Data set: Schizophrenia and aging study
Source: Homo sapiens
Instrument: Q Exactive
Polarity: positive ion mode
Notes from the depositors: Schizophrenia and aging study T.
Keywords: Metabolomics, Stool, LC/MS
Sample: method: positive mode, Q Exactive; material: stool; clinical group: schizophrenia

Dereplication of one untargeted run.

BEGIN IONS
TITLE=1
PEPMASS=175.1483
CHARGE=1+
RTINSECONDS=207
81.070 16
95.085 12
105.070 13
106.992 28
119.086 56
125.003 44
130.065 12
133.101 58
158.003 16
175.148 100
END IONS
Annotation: Composition C13H19+; not identified further.
Peak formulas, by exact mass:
- 81.070 = C6H9+ loss of C7H10
- 95.085 = C7H11+ loss of C6H8
- 105.070 = C8H9+ loss of C5H10
- 119.086 = C9H11+ loss of C4H8
- 133.101 = C10H13+ loss of C3H6
- 175.148 = C13H19+ (precursor)

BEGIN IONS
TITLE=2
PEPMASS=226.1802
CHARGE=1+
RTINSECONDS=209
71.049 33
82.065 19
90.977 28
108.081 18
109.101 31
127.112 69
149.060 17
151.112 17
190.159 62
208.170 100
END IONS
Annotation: C13H24NO2+; most likely C13H23NO2 as [M+H]+. No structure assigned.
Peak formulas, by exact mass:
- 71.049 = C4H7O+ loss of C9H17NO
- 82.065 = C5H8N+ loss of C8H16O2
- 108.081 = C7H10N+ loss of C6H14O2
- 109.101 = C8H13+ loss of C5H11NO2
- 127.112 = C8H15O+ loss of C5H9NO
- 151.112 = C10H15O+ loss of C3H9NO
- 190.159 = C13H20N+ loss of 2 H2O
- 208.170 = C13H22NO+ loss of H2O

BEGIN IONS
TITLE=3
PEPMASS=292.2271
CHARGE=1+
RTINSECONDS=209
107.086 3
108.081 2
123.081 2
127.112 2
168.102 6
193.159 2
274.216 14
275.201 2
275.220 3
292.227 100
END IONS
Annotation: C18H30NO2+; most likely C18H29NO2 as [M+H]+. No structure assigned.
Peak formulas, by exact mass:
- 107.086 = C8H11+ loss of C10H19NO2
- 108.081 = C7H10N+ loss of C11H20O2
- 123.081 = C8H11O+ loss of C10H19NO
- 127.112 = C8H15O+ loss of C10H15NO
- 168.102 = C9H14NO2+ loss of C9H16
- 193.159 = C13H21O+ loss of C5H9NO
- 274.216 = C18H28NO+ loss of H2O
- 275.201 = C18H27O2+ loss of NH3
- 292.227 = C18H30NO2+ (precursor)

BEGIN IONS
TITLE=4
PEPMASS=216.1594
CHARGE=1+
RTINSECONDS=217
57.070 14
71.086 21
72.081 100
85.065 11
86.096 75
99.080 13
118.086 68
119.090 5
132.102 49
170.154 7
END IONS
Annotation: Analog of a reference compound (CCCCCCCCC(=O)NC(CCC)C(=O)O); mass difference -42.0470, -C3H6. So [M+H]+ of C11H21NO3. Likely change: C3H6 fewer (shorter chain). The formula is firmer than the structure.
Peak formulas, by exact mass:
- 57.070 = C4H9+ loss of C7H13NO3
- 71.086 = C5H11+ loss of C6H11NO3
- 72.081 = C4H10N+ loss of C7H12O3
- 85.065 = C5H9O+ loss of C6H13NO2
- 86.096 = C5H12N+ loss of C6H10O3
- 99.080 = C6H11O+ loss of C5H11NO2
- 118.086 = C5H12NO2+ loss of C6H10O
- 132.102 = C6H14NO2+ loss of C5H8O
- 170.154 = C10H20NO+ loss of CH2O2

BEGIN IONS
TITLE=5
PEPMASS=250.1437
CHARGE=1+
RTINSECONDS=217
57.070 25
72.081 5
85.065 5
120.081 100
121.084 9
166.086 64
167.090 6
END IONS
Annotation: Composition C14H20NO3+; not identified further. Class: Carboxylic acids and derivatives.
Peak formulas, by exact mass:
- 57.070 = C4H9+ loss of C10H11NO3
- 72.081 = C4H10N+ loss of C10H10O3
- 85.065 = C5H9O+ loss of C9H11NO2
- 120.081 = C8H10N+ loss of C6H10O3
- 166.086 = C9H12NO2+ loss of C5H8O

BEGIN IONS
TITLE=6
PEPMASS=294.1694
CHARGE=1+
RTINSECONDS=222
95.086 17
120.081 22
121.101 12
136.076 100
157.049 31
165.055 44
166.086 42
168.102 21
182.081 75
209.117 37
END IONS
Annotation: Composition C16H24NO4+; not identified further. Class: Carboxylic acids and derivatives.
Peak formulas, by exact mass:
- 95.086 = C7H11+ loss of C9H13NO4
- 120.081 = C8H10N+ loss of C8H14O4
- 121.101 = C9H13+ loss of C7H11NO4
- 136.076 = C8H10NO+ loss of C8H14O3
- 157.049 = C7H9O4+ loss of C9H15N
- 165.055 = C9H9O3+ loss of C7H15NO
- 166.086 = C9H12NO2+ loss of C7H12O2
- 168.102 = C9H14NO2+ loss of C7H10O2
- 182.081 = C9H12NO3+ loss of C7H12O
- 209.117 = C12H17O3+ loss of C4H7NO

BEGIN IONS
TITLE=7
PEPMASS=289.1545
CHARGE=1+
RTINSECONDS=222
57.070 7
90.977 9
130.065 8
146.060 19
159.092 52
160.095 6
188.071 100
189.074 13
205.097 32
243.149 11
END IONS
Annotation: Tentative: Trp-C5:0 (C16H20N2O3, [M+H]+), c1ccc2c(CC(NC(=O)CCCC)C(=O)O)c[nH]c2c1, or a close isomer.
Peak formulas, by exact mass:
- 57.070 = C4H9+
- 130.065 = C9H8N+ loss of C7H13NO3
- 146.060 = C9H8NO+ loss of C7H13NO2
- 159.092 = C10H11N2+ loss of C6H10O3
- 188.071 = C11H10NO2+ loss of C5H11NO
- 205.097 = C11H13N2O2+ loss of C5H8O
- 243.149 = C15H19N2O+ loss of CH2O2

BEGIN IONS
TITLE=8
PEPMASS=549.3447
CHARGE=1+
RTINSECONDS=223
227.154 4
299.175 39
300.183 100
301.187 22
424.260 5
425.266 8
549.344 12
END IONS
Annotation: Unknown.

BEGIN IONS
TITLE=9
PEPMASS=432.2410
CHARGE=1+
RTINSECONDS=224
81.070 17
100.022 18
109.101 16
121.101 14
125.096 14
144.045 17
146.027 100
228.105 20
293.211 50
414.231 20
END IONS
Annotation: C21H38NO6S+; most likely C21H37NO6S as [M+H]+. No structure assigned.
Peak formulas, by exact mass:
- 81.070 = C6H9+
- 100.022 = C4H6NS+
- 109.101 = C8H13+
- 121.101 = C9H13+
- 125.096 = C8H13O+
- 144.045 = C9H6NO+
- 146.027 = C5H8NO2S+
- 228.105 = C11H18NO2S+
- 293.211 = C18H29O3+ loss of C3H9NO3S
- 414.231 = C21H36NO5S+ loss of H2O

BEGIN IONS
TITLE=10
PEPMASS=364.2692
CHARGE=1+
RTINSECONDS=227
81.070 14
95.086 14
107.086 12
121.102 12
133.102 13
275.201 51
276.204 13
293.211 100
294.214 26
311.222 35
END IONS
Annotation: C18H38NO6+; most likely C18H34O6 as [M+NH4]+. No structure assigned. Class: Fatty Acyls.
Ranked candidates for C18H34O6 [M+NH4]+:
- Phloionic acid, O=C(O)CCCCCCCC(O)C(O)CCCCCCCC(=O)O, p=0.30
- other, p=0.70
Peak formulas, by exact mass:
- 81.070 = C6H9+
- 95.086 = C7H11+
- 107.086 = C8H11+
- 121.102 = C9H13+
- 133.102 = C10H13+
- 275.201 = C18H27O2+ loss of H11NO4
- 293.211 = C18H29O3+ loss of H9NO3
- 311.222 = C18H31O4+ loss of 2 H2O + NH3

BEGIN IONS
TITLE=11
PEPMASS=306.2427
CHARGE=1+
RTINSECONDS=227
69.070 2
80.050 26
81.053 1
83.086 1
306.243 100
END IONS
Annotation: Composition C19H32NO2+; not identified further.
Peak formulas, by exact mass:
- 69.070 = C5H9+
- 80.050 = C5H6N+
- 83.086 = C6H11+
- 306.243 = C19H32NO2+ (precursor)

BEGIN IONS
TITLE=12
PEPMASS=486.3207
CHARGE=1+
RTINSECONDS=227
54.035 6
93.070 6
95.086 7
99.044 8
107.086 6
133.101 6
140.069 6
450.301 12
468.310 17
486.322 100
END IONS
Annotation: Level 4: C29H44NO5+.
Peak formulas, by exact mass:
- 93.070 = C7H9+
- 95.086 = C7H11+
- 99.044 = C5H7O2+
- 107.086 = C8H11+
- 133.101 = C10H13+
- 450.301 = C29H40NO3+ loss of 2 H2O
- 468.310 = C29H42NO4+ loss of H2O
- 486.322 = C29H44NO5+ (precursor)

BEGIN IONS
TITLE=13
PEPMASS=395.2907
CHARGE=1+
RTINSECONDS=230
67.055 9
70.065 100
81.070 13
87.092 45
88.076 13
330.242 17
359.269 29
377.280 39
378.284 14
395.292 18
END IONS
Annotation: C22H39N2O4+; most likely C22H38N2O4 as [M+H]+. No structure assigned.
Peak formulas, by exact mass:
- 67.055 = C5H7+
- 70.065 = C4H8N+
- 81.070 = C6H9+
- 87.092 = C4H11N2+
- 88.076 = C4H10NO+
- 330.242 = C21H32NO2+ loss of CH7NO2
- 359.269 = C22H35N2O2+ loss of 2 H2O
- 377.280 = C22H37N2O3+ loss of H2O
- 395.292 = C22H39N2O4+ (precursor)

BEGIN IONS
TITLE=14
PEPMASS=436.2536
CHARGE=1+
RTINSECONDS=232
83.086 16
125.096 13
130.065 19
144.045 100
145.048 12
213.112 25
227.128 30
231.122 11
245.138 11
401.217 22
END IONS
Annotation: Composition C20H38NO9+; not identified further. Class: Glycerolipids.
Peak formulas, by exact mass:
- 83.086 = C6H11+
- 125.096 = C8H13O+
- 213.112 = C11H17O4+
- 227.128 = C12H19O4+
- 231.122 = C11H19O5+
- 245.138 = C12H21O5+ loss of C8H17NO4
- 401.217 = C20H33O8+ loss of H2O + NH3

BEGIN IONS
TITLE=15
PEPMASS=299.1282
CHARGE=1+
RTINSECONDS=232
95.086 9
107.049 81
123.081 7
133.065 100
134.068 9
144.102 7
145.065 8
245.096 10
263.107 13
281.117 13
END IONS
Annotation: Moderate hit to Enterolactone, O=C1OCC(Cc2cccc(O)c2)C1Cc1cccc(O)c1; C18H18O4 as [M+H]+. The formula is firmer than the structure. Belongs to Lignans, neolignans and related compounds / Furanoid lignans.
Peak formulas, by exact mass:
- 107.049 = C7H7O+ loss of C11H12O3
- 133.065 = C9H9O+ loss of C9H10O3
- 145.065 = C10H9O+ loss of C8H10O3
- 245.096 = C18H13O+ loss of 3 H2O
- 263.107 = C18H15O2+ loss of 2 H2O
- 281.117 = C18H17O3+ loss of H2O

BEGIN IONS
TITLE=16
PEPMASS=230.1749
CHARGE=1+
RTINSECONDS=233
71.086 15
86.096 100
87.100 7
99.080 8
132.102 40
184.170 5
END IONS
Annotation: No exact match. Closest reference: Leu-C7:0, CCCCCCC(=O)NC(CC(C)C)C(=O)O ([M+H]+ 244.1907), shifted by -14.0157 (-CH2). That gives C12H23NO3 ([M+H]+). Probably one CH2 fewer (demethylated form or lower homolog); the site is not known.
Peak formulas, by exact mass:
- 71.086 = C5H11+ loss of C7H13NO3
- 86.096 = C5H12N+ loss of C7H12O3
- 99.080 = C6H11O+ loss of C6H13NO2
- 132.102 = C6H14NO2+ loss of C6H10O
- 184.170 = C11H22NO+ loss of CH2O2

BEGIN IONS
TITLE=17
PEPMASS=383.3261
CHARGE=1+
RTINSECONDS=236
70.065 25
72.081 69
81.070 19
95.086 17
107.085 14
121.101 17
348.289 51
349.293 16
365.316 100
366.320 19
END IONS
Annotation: C22H43N2O3+; most likely C22H42N2O3 as [M+H]+. No structure assigned.
Peak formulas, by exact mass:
- 70.065 = C4H8N+
- 72.081 = C4H10N+
- 81.070 = C6H9+
- 95.086 = C7H11+
- 107.085 = C8H11+
- 121.101 = C9H13+
- 348.289 = C22H38NO2+ loss of H2O + NH3
- 365.316 = C22H41N2O2+ loss of H2O

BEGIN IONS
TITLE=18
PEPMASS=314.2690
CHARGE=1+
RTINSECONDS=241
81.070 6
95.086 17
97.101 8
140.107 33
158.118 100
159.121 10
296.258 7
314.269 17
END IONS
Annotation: C18H36NO3+; most likely C18H35NO3 as [M+H]+. No structure assigned.
Peak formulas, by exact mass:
- 81.070 = C6H9+
- 95.086 = C7H11+
- 97.101 = C7H13+
- 140.107 = C8H14NO+ loss of C10H22O2
- 158.118 = C8H16NO2+ loss of C10H20O
- 296.258 = C18H34NO2+ loss of H2O
- 314.269 = C18H36NO3+ (precursor)

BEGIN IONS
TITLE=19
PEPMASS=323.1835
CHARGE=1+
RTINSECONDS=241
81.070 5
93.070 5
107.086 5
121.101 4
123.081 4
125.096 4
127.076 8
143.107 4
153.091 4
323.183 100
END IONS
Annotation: C16H28NaO5+; most likely C16H28O5 as [M+Na]+. No structure assigned. This ion alone may not settle the call.
Peak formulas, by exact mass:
- 81.070 = C6H9+
- 93.070 = C7H9+
- 107.086 = C8H11+
- 121.101 = C9H13+
- 123.081 = C8H11O+
- 125.096 = C8H13O+ loss of C8H15NaO4
- 127.076 = C7H11O2+ loss of C9H17NaO3
- 143.107 = C8H15O2+ loss of C8H13NaO3
- 153.091 = C9H13O2+ loss of C7H15NaO3
- 323.183 = C16H28NaO5+ (precursor)

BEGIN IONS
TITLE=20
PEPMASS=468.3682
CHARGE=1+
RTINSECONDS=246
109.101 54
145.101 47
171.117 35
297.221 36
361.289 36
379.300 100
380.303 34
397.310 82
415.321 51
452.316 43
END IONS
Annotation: C27H50NO5+; most likely C27H46O5 as [M+NH4]+. No structure assigned. Class: Steroids and steroid derivatives.
Peak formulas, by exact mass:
- 109.101 = C8H13+
- 145.101 = C11H13+
- 171.117 = C13H15+
- 379.300 = C27H39O+ loss of H11NO4
- 397.310 = C27H41O2+ loss of H9NO3
- 415.321 = C27H43O3+ loss of 2 H2O + NH3
